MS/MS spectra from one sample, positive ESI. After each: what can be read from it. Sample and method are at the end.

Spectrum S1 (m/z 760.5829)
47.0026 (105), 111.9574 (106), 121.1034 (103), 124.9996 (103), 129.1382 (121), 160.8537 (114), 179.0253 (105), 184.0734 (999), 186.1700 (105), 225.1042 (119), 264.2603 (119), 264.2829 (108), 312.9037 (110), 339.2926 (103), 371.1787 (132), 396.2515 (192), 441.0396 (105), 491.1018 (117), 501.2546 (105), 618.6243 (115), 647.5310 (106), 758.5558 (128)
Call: PC 34:1, C42H82NO8P, [M+H]+; phosphatidylcholine by its class-specific fragments. Sum composition; the individual chains are not resolved. tR 6.6 min.

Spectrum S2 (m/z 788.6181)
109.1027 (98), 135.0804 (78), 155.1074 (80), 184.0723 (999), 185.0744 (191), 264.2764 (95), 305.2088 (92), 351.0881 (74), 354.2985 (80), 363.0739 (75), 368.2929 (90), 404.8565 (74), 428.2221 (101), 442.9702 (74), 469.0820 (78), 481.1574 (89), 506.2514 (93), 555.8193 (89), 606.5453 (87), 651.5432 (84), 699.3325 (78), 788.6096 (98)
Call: Level 3: PC 36:1 | C44H86NO8P | [M+H]+. Only the total of carbons and double bonds is known. tR 7.0 min.

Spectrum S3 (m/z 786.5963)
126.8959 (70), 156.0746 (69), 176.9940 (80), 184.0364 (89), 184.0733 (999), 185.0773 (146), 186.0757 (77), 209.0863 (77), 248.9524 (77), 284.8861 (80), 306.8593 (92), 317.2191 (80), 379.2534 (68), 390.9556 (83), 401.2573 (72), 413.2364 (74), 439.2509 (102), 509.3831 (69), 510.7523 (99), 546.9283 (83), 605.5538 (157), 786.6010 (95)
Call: [M+H]+ of PC 36:2, C44H84NO8P (rule-based lipid annotation). Only the total of carbons and double bonds is known. tR 7.1 min.

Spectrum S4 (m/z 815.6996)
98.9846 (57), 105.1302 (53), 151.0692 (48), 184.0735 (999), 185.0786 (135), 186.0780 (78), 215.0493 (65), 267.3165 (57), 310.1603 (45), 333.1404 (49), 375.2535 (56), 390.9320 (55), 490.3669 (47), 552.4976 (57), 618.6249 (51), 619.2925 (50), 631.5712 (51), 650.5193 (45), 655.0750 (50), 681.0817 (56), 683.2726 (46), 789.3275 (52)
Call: SM 42:1;O2, C47H95N2O6P, [M+H]+; sphingomyelin by its class-specific fragments. Sum composition; the individual chains are not resolved. tR 7.2 min.

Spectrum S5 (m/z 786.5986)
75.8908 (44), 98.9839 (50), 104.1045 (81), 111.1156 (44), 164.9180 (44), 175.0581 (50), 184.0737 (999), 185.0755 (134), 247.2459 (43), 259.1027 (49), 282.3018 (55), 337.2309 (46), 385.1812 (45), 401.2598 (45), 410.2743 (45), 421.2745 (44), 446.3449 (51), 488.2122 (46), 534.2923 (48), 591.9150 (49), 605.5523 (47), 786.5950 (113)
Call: Fragments are those of a phosphatidylcholine. Mass fits PC 36:2, C44H84NO8P, as [M+H]+. Only the total of carbons and double bonds is known. tR 7.6 min.

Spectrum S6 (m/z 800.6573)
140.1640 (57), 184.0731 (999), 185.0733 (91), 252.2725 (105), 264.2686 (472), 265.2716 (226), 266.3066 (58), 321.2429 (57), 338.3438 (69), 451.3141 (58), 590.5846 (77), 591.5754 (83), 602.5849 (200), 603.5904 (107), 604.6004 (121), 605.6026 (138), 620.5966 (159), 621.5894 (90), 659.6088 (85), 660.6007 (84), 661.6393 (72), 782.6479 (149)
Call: [M+H]+ of PC O-38:2, C46H90NO7P (rule-based lipid annotation). tR 8.1 min.

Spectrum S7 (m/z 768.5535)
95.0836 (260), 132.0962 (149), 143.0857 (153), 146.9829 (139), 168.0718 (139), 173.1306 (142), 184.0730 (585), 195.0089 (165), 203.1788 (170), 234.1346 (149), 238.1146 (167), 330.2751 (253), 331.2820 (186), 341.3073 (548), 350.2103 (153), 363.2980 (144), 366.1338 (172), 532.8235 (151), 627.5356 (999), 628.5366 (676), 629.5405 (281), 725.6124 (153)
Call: Ion formula C43H79NO8P+; adduct and structure open. Likely class: Glycerophospholipids. tR 8.8 min.

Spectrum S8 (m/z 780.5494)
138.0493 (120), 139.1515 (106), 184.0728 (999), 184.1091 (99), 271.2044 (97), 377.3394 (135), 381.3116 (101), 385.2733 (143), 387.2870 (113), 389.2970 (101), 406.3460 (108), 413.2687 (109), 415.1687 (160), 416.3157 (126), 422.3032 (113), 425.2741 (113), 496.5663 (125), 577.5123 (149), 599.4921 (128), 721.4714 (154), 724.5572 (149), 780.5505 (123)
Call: Level 3: PC 36:5 | C44H78NO8P | [M+H]+. tR 9.1 min.

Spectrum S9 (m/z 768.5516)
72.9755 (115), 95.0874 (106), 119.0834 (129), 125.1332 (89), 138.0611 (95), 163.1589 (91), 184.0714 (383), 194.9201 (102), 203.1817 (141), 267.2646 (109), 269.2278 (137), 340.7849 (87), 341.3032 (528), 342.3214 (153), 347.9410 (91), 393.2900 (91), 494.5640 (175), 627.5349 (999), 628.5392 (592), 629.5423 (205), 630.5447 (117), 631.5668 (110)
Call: Ion formula C43H79NO8P+; adduct and structure open. Likely class: Glycerophospholipids. tR 9.3 min.

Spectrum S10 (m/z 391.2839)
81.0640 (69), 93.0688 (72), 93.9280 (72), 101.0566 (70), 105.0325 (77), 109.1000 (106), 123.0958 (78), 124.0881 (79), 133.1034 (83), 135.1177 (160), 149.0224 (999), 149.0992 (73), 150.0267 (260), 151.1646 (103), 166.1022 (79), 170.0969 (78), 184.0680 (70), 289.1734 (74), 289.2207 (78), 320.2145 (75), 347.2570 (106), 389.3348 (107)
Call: C24H39O4+; most likely C24H38O4 as [M+H]+. No structure assigned. Likely class: Benzene and substituted derivatives. tR 9.9 min.
Chance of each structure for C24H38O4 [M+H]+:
- 2-O-decyl 1-O-hexyl benzene-1,2-dicarboxylate, CCCCCCCCCCOC(=O)c1ccccc1C(=O)OCCCCCC: 6%
- Dioctyl Phthalate, CCCCCCCCOC(=O)c1ccccc1C(=O)OCCCCCCCC: 4%
- not listed: 90%

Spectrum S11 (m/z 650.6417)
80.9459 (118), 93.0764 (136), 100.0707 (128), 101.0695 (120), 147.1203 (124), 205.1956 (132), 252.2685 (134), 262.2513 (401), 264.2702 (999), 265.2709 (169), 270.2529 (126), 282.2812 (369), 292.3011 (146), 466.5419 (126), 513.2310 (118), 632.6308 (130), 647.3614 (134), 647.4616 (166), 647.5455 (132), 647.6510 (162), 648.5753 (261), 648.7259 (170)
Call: Fragments are those of a ceramide. Mass fits Cer 42:1;O2, C42H83NO3, as [M+H]+. tR 10.7 min.

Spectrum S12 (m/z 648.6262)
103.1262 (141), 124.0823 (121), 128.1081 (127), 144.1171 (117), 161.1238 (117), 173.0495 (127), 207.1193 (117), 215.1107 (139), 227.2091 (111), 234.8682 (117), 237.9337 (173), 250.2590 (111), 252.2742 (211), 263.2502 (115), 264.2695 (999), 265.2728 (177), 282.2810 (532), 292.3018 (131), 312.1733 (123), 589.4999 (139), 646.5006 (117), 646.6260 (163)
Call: Fragments are those of a ceramide. Mass fits Cer 18:1;O2/24:1, C42H81NO3, as [M+H]+. Double-bond positions are not determined. tR 10.9 min.

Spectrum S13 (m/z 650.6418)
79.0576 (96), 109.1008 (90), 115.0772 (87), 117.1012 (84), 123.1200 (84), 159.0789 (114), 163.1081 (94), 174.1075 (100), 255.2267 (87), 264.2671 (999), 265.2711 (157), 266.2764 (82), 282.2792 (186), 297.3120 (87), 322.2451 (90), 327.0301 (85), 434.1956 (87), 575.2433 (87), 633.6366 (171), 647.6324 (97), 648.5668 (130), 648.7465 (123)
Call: Cer 18:1;O2/24:0, C42H83NO3, [M+H]+; ceramide by its class-specific fragments. Double-bond positions are not determined. tR 11.3 min.

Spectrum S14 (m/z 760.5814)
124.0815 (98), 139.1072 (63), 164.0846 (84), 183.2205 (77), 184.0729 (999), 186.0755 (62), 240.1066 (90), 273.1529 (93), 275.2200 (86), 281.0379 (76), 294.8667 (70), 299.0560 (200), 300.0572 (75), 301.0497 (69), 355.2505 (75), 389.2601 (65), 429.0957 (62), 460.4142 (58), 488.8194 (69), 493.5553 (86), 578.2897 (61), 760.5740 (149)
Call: Fragments are those of a phosphatidylcholine. Mass fits PC 34:1, C42H82NO8P, as [M+H]+. tR 12.2 min.

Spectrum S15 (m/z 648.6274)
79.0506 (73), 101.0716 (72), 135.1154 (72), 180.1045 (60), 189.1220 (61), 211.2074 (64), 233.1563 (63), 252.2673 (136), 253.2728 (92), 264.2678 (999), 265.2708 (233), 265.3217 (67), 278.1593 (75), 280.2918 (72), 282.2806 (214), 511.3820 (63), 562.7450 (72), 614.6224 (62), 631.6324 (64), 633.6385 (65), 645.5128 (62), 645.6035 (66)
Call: Head-group and chain ions give ceramide: Cer 18:1;O2/24:1, C42H81NO3, [M+H]+. Double-bond positions are not determined. tR 12.4 min.

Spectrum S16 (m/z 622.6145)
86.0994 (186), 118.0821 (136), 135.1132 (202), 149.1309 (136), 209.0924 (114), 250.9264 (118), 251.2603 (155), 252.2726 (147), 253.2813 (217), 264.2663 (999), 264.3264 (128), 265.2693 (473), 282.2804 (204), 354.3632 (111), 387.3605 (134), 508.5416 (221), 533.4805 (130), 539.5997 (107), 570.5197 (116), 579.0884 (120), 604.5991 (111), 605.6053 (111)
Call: Level 3: Cer 18:1;O2/22:0 | C40H79NO3 | [M+H]+. Double-bond positions are not determined. tR 12.7 min.

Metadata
Organism listed for the study: Pseudomonas aeruginosa group
Instrument: maXis
Setting: pH 8.5
Material: sputum culture in artificial CF medium
Title: WinCF pH Experiments
Tags: cystic fibrosis
